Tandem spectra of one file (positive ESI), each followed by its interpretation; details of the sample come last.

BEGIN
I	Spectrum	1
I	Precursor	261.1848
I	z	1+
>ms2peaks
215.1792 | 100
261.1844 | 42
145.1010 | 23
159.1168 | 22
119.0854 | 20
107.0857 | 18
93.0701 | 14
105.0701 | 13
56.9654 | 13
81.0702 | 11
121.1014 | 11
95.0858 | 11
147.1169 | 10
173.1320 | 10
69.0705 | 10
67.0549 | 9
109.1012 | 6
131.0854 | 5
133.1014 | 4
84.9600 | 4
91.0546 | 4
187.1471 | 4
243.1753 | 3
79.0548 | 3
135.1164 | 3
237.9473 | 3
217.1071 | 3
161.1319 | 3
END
The ion is C17H25O2+. RT = 6.3 min.
Annotated peaks: 67.0549: C5H7+; 69.0705: C5H9+; 81.0702: C6H9+; 93.0701: C7H9+; 95.0858: C7H11+; 105.0701: C8H9+; 107.0857: C8H11+; 109.1012: C8H13+; 119.0854: C9H11+; 121.1014: C9H13+; 131.0854: C10H11+; 133.1014: C10H13+; 145.1010: C11H13+; 147.1169: C11H15+; 159.1168: C12H15+; 173.1320: C13H17+; 215.1792: C16H23+; 261.1844: C17H25O2+ (precursor)

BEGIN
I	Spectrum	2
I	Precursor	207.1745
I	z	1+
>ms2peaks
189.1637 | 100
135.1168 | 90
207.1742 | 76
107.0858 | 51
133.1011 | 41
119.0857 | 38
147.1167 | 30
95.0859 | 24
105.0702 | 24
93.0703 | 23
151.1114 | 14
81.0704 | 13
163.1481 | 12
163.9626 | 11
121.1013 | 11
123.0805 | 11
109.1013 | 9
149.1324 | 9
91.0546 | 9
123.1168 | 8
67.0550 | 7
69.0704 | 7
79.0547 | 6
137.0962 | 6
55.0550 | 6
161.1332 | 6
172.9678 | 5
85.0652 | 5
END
The ion is C14H23O+. RT = 6.3 min.
Annotated peaks: 55.0550: C4H7+; 67.0550: C5H7+; 69.0704: C5H9+; 79.0547: C6H7+; 81.0704: C6H9+; 85.0652: C5H9O+; 91.0546: C7H7+; 93.0703: C7H9+; 95.0859: C7H11+; 105.0702: C8H9+; 107.0858: C8H11+; 109.1013: C8H13+; 119.0857: C9H11+; 121.1013: C9H13+; 123.0805: C8H11O+; 123.1168: C9H15+; 133.1011: C10H13+; 135.1168: C10H15+; 137.0962: C9H13O+; 147.1167: C11H15+; 149.1324: C11H17+; 151.1114: C10H15O+; 161.1332: C12H17+; 163.1481: C12H19+; 189.1637: C14H21+; 207.1742: C14H23O+ (precursor)

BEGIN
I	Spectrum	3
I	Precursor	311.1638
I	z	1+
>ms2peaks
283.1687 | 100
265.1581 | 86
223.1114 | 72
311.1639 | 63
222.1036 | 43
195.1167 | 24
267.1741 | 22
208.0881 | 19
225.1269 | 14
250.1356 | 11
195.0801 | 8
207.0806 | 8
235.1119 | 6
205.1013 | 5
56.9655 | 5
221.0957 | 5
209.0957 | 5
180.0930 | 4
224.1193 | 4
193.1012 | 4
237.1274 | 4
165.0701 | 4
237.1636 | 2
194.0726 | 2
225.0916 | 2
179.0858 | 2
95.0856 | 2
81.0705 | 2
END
The ion is C20H23O3+. RT = 6.4 min.
Annotated peaks: 193.1012: C15H13+; 195.0801: C14H11O+; 195.1167: C15H15+; 205.1013: C16H13+; 207.0806: C15H11O+; 208.0881: C15H12O+•; 209.0957: C15H13O+; 221.0957: C16H13O+; 222.1036: C16H14O+•; 223.1114: C16H15O+; 225.1269: C16H17O+; 235.1119: C17H15O+; 237.1274: C17H17O+; 250.1356: C18H18O+•; 265.1581: C19H21O+; 267.1741: C19H23O+; 283.1687: C19H23O2+; 311.1639: C20H23O3+ (precursor)

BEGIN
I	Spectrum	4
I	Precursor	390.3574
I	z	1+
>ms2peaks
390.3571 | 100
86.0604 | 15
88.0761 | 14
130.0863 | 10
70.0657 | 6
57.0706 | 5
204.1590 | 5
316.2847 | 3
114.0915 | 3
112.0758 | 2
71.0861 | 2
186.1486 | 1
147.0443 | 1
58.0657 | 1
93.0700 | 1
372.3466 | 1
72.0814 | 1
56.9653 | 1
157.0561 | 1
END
The ion is C22H48NO4+. RT = 6.5 min.
Annotated peaks: 57.0706: C4H9+; 58.0657: C3H8N+; 70.0657: C4H8N+; 71.0861: C5H11+; 72.0814: C4H10N+; 86.0604: C4H8NO+; 88.0761: C4H10NO+; 93.0700: C7H9+; 112.0758: C6H10NO+; 114.0915: C6H12NO+; 130.0863: C6H12NO2+; 186.1486: C10H20NO2+; 204.1590: C10H22NO3+; 316.2847: C18H38NO3+; 372.3466: C22H46NO3+; 390.3571: C22H48NO4+ (precursor)

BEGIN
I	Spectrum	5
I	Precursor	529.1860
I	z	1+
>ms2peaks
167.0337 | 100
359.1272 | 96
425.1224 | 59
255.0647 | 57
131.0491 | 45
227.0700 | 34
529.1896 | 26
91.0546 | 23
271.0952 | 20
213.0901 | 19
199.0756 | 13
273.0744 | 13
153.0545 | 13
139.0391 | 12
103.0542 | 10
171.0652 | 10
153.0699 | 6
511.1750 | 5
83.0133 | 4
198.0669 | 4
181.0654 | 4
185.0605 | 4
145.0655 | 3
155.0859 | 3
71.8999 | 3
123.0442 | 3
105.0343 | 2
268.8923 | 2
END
C31H29O8+; most likely C31H28O8 as [M+H]+. No structure assigned. RT = 6.5 min.
Annotated peaks: 83.0133: C4H3O2+; 91.0546: C7H7+; 103.0542: C8H7+; 131.0491: C9H7O+; 139.0391: C7H7O3+; 153.0545: C8H9O3+; 153.0699: C12H9+; 167.0337: C8H7O4+; 171.0652: C8H11O4+; 181.0654: C13H9O+; 199.0756: C13H11O2+; 227.0700: C14H11O3+; 255.0647: C15H11O4+; 359.1272: C23H19O4+; 425.1224: C23H21O8+; 511.1750: C31H27O7+; 529.1896: C31H29O8+ (precursor)

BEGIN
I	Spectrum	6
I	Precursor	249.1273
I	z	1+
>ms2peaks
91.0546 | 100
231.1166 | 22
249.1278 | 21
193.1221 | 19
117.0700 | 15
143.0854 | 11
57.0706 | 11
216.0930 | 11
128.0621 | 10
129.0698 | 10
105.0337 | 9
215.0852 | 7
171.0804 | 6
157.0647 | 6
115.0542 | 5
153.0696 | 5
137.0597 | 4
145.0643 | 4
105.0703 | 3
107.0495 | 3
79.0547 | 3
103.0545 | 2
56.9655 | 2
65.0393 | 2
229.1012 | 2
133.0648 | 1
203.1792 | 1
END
The ion is C18H17O+. RT = 6.5 min.
Annotated peaks: 57.0706: C4H9+; 91.0546: C7H7+; 105.0337: C7H5O+; 115.0542: C9H7+; 117.0700: C9H9+; 128.0621: C10H8+•; 129.0698: C10H9+; 143.0854: C11H11+; 153.0696: C12H9+; 157.0647: C11H9O+; 171.0804: C12H11O+; 215.0852: C17H11+; 216.0930: C17H12+•; 231.1166: C18H15+; 249.1278: C18H17O+ (precursor)

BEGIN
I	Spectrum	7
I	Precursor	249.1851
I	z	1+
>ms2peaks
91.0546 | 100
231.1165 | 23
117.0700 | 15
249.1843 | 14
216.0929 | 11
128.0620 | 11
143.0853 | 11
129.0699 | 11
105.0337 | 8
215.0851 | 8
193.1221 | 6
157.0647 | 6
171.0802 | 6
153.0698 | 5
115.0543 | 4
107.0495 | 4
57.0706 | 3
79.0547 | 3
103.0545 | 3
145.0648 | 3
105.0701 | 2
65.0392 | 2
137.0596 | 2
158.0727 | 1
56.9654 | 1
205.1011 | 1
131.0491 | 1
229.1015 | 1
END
C16H25O2+; most likely C16H24O2 as [M+H]+. No structure assigned. RT = 6.5 min.
Annotated peaks: 91.0546: C7H7+; 105.0337: C7H5O+; 115.0543: C9H7+; 117.0700: C9H9+; 128.0620: C10H8+•; 129.0699: C10H9+; 193.1221: C12H17O2+; 249.1843: C16H25O2+ (precursor)

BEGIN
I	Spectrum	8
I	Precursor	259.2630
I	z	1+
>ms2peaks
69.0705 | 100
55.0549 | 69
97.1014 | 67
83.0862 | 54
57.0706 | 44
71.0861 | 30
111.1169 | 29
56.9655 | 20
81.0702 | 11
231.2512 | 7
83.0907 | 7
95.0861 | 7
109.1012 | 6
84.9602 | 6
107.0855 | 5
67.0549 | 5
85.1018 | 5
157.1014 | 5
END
C16H35O2+; most likely C16H34O2 as [M+H]+. No structure assigned. Likely class: Fatty Acyls. RT = 6.5 min.
Annotated peaks: 55.0549: C4H7+; 57.0706: C4H9+; 67.0549: C5H7+; 69.0705: C5H9+; 71.0861: C5H11+; 81.0702: C6H9+; 83.0862: C6H11+; 85.1018: C6H13+; 95.0861: C7H11+; 97.1014: C7H13+; 109.1012: C8H13+; 111.1169: C8H15+

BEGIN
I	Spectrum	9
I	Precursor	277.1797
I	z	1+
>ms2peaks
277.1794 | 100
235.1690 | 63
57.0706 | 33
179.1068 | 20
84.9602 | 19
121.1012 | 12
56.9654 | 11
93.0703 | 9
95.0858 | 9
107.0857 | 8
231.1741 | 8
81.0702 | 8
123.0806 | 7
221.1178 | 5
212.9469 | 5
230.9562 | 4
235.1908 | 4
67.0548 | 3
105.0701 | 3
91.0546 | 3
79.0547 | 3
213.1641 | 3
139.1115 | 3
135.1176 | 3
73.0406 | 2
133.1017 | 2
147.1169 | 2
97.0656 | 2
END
The ion is C17H25O3+. RT = 6.6 min.
Annotated peaks: 57.0706: C4H9+; 67.0548: C5H7+; 79.0547: C6H7+; 81.0702: C6H9+; 91.0546: C7H7+; 93.0703: C7H9+; 95.0858: C7H11+; 105.0701: C8H9+; 107.0857: C8H11+; 121.1012: C9H13+; 123.0806: C8H11O+; 135.1176: C10H15+; 139.1115: C9H15O+; 179.1068: C11H15O2+; 213.1641: C16H21+; 221.1178: C13H17O3+; 231.1741: C16H23O+; 235.1690: C15H23O2+; 277.1794: C17H25O3+ (precursor)

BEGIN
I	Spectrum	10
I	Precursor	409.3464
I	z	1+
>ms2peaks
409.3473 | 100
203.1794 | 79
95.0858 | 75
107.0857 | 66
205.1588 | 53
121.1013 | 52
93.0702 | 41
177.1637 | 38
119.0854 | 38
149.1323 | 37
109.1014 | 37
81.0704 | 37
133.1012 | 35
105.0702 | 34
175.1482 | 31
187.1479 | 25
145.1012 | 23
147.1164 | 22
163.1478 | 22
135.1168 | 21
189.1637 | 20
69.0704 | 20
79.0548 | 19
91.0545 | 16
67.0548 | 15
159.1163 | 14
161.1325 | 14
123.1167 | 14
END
The ion is C29H45O+. Likely class: Prenol lipids. RT = 6.6 min.
Annotated peaks: 67.0548: C5H7+; 69.0704: C5H9+; 79.0548: C6H7+; 81.0704: C6H9+; 91.0545: C7H7+; 93.0702: C7H9+; 95.0858: C7H11+; 105.0702: C8H9+; 107.0857: C8H11+; 109.1014: C8H13+; 119.0854: C9H11+; 121.1013: C9H13+; 123.1167: C9H15+; 133.1012: C10H13+; 135.1168: C10H15+; 145.1012: C11H13+; 147.1164: C11H15+; 149.1323: C11H17+; 159.1163: C12H15+; 161.1325: C12H17+; 163.1478: C12H19+; 175.1482: C13H19+; 177.1637: C13H21+; 187.1479: C14H19+; 189.1637: C14H21+; 203.1794: C15H23+; 205.1588: C14H21O+; 409.3473: C29H45O+ (precursor)

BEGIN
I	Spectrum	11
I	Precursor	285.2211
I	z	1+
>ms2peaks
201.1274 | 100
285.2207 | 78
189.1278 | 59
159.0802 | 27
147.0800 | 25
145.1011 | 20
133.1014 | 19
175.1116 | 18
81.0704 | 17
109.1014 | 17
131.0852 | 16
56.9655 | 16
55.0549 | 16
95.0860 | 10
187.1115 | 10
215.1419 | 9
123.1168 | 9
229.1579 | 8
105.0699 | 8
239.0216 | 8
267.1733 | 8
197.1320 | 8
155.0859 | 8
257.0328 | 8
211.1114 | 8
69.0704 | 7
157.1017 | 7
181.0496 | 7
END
The ion is C20H29O+. RT = 6.6 min.
Annotated peaks: 55.0549: C4H7+; 69.0704: C5H9+; 81.0704: C6H9+; 95.0860: C7H11+; 105.0699: C8H9+; 109.1014: C8H13+; 123.1168: C9H15+; 131.0852: C10H11+; 133.1014: C10H13+; 145.1011: C11H13+; 147.0800: C10H11O+; 155.0859: C12H11+; 157.1017: C12H13+; 159.0802: C11H11O+; 175.1116: C12H15O+; 187.1115: C13H15O+; 189.1278: C13H17O+; 197.1320: C15H17+; 201.1274: C14H17O+; 285.2207: C20H29O+ (precursor)

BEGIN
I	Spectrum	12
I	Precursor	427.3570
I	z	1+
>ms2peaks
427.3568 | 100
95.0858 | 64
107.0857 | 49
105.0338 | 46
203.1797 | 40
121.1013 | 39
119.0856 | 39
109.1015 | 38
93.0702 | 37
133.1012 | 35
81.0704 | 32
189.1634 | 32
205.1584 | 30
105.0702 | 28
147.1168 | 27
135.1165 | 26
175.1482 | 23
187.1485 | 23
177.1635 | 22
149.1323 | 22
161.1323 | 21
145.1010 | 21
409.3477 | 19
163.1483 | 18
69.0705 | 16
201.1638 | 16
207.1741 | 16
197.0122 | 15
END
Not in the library, but it fragments like Allobetulin (CC1(C)CCC23CCC4(C)C(CCC5C6(C)CCC(O)C(C)(C)C6CCC54C)C2C1OC3) offset by -16.0313 = -CH4. That gives C29H46O2 ([M+H]+). The link is tentative. RT = 6.6 min.
Annotated peaks: 69.0705: C5H9+; 81.0704: C6H9+; 93.0702: C7H9+; 95.0858: C7H11+; 105.0702: C8H9+; 107.0857: C8H11+; 109.1015: C8H13+; 119.0856: C9H11+; 121.1013: C9H13+; 133.1012: C10H13+; 135.1165: C10H15+; 145.1010: C11H13+; 147.1168: C11H15+; 149.1323: C11H17+; 161.1323: C12H17+; 163.1483: C12H19+; 175.1482: C13H19+; 177.1635: C13H21+; 187.1485: C14H19+; 189.1634: C14H21+; 201.1638: C15H21+; 203.1797: C15H23+; 205.1584: C14H21O+; 207.1741: C14H23O+; 409.3477: C29H45O+; 427.3568: C29H47O2+ (precursor)

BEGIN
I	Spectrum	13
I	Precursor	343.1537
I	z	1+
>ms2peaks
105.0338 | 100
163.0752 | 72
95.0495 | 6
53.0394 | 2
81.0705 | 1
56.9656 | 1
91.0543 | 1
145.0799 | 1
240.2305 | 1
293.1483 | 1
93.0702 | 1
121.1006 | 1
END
The ion is C20H23O5+. Likely class: Benzene and substituted derivatives. RT = 6.6 min.
Annotated peaks: 95.0495: C6H7O+; 105.0338: C7H5O+; 163.0752: C10H11O2+

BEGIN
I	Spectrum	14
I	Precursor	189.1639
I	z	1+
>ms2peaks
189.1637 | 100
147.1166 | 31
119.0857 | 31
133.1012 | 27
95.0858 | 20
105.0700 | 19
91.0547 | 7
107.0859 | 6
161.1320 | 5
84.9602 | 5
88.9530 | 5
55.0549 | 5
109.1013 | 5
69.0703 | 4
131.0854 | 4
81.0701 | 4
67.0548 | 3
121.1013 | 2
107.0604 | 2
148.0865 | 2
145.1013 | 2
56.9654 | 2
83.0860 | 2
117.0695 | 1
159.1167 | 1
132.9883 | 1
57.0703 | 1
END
The ion is C14H21+. RT = 6.6 min.
Annotated peaks: 55.0549: C4H7+; 67.0548: C5H7+; 69.0703: C5H9+; 81.0701: C6H9+; 83.0860: C6H11+; 91.0547: C7H7+; 95.0858: C7H11+; 105.0700: C8H9+; 107.0859: C8H11+; 109.1013: C8H13+; 117.0695: C9H9+; 119.0857: C9H11+; 121.1013: C9H13+; 131.0854: C10H11+; 133.1012: C10H13+; 145.1013: C11H13+; 147.1166: C11H15+; 159.1167: C12H15+; 161.1320: C12H17+; 189.1637: C14H21+ (precursor)

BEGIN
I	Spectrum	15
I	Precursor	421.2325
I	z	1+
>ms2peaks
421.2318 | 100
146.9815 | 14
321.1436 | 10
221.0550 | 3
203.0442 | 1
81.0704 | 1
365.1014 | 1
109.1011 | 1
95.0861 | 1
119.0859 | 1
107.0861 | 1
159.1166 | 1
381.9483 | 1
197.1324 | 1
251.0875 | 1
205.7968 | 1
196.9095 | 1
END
C18H39NaO7P+; most likely C18H39O7P as [M+Na]+. No structure assigned. Likely class: Organic phosphoric acids and derivatives. RT = 6.7 min.
Candidates for C18H39O7P [M+Na]+, with the chance of each: Tri(butoxyethyl)phosphate, CCCCOCCOP(=O)(OCCOCCCC)OCCOCCCC: 0.17; other: 0.83
Annotated peaks: 81.0704: C6H9+; 95.0861: C7H11+; 107.0861: C8H11+; 109.1011: C8H13+; 119.0859: C9H11+; 146.9815: C2H5NaO4P+; 159.1166: C12H15+; 197.1324: C15H17+; 203.0442: C6H13NaO4P+; 221.0550: C6H15NaO5P+; 321.1436: C12H27NaO6P+; 421.2318: C18H39NaO7P+ (precursor)

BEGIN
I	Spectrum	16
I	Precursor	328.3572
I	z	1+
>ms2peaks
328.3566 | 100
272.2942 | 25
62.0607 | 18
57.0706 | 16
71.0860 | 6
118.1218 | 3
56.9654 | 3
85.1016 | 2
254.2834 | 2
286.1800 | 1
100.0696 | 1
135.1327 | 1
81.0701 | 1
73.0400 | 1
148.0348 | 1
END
C21H46NO+; most likely C21H45NO as [M+H]+. No structure assigned. Likely class: Organonitrogen compounds. RT = 6.7 min.
Annotated peaks: 57.0706: C4H9+; 62.0607: C2H8NO+; 71.0860: C5H11+; 81.0701: C6H9+; 85.1016: C6H13+; 118.1218: C6H16NO+; 272.2942: C17H38NO+; 328.3566: C21H46NO+ (precursor)

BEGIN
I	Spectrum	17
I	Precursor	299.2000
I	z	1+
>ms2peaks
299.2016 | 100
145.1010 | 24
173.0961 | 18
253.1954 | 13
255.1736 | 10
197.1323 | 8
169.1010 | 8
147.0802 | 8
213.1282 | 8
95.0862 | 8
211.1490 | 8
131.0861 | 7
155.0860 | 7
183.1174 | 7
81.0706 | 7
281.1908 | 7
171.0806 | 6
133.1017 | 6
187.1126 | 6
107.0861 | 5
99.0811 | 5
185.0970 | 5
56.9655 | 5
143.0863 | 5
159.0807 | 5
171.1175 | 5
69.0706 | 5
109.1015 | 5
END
The ion is C20H27O2+. RT = 6.8 min.
Annotated peaks: 69.0706: C5H9+; 81.0706: C6H9+; 95.0862: C7H11+; 99.0811: C6H11O+; 107.0861: C8H11+; 109.1015: C8H13+; 131.0861: C10H11+; 133.1017: C10H13+; 143.0863: C11H11+; 145.1010: C11H13+; 147.0802: C10H11O+; 155.0860: C12H11+; 159.0807: C11H11O+; 169.1010: C13H13+; 171.0806: C12H11O+; 171.1175: C13H15+; 173.0961: C12H13O+; 183.1174: C14H15+; 185.0970: C13H13O+; 187.1126: C13H15O+; 197.1323: C15H17+; 211.1490: C16H19+; 213.1282: C15H17O+; 253.1954: C19H25+; 281.1908: C20H25O+; 299.2016: C20H27O2+ (precursor)

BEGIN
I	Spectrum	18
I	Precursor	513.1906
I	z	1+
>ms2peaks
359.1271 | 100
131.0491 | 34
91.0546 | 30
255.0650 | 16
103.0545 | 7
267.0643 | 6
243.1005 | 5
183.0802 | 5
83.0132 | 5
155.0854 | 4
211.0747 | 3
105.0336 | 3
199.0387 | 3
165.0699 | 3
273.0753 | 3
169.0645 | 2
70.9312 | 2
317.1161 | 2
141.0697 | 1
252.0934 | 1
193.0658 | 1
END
C31H29O7+; most likely C31H28O7 as [M+H]+. No structure assigned. Likely class: Diarylheptanoids. RT = 6.8 min.
Candidates for C31H28O7 [M+H]+, with the chance of each: COc1cc(O)c(C(c2ccccc2)c2c(O)c(C)c(O)c3c2OC(c2ccccc2)CC3=O)c(O)c1C: 0.10; other: 0.90
Annotated peaks: 83.0132: C4H3O2+; 91.0546: C7H7+; 103.0545: C8H7+; 131.0491: C9H7O+; 183.0802: C13H11O+; 255.0650: C15H11O4+; 359.1271: C23H19O4+

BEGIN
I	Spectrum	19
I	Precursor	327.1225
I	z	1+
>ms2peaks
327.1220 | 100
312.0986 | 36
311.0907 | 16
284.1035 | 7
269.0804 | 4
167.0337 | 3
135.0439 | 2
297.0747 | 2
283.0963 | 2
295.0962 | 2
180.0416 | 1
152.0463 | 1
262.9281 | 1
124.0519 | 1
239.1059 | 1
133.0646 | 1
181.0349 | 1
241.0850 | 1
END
The ion is C19H19O5+. Likely class: Flavonoids. RT = 6.8 min.
Annotated peaks: 135.0439: C8H7O2+; 167.0337: C8H7O4+; 269.0804: C16H13O4+; 283.0963: C17H15O4+; 284.1035: C17H16O4+•; 295.0962: C18H15O4+; 311.0907: C18H15O5+; 312.0986: C18H16O5+•; 327.1220: C19H19O5+ (precursor)

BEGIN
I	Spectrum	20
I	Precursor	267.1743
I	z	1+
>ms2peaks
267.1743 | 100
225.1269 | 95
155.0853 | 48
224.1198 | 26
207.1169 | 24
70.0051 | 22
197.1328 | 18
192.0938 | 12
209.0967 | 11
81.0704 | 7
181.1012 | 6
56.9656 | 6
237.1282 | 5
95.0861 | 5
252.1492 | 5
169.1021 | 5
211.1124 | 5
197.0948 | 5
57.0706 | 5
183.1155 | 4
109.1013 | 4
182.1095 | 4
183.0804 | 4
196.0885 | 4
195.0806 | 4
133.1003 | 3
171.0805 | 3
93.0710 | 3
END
The ion is C19H23O+. RT = 6.9 min.
Annotated peaks: 57.0706: C4H9+; 81.0704: C6H9+; 95.0861: C7H11+; 109.1013: C8H13+; 155.0853: C12H11+; 169.1021: C13H13+; 181.1012: C14H13+; 192.0938: C15H12+•; 197.1328: C15H17+; 207.1169: C16H15+; 209.0967: C15H13O+; 211.1124: C15H15O+; 224.1198: C16H16O+•; 225.1269: C16H17O+; 237.1282: C17H17O+; 267.1743: C19H23O+ (precursor)

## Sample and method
MS platform: Q Exactive Plus
Study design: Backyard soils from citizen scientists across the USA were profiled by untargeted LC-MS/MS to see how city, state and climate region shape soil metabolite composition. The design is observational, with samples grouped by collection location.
State: CA
Setting: city: Ladera Ranch
Method: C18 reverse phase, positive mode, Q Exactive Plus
Material: backyard soil
Extract: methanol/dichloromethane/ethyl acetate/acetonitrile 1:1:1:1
Dataset: Universtiy of Oklahoma USA soils 2019
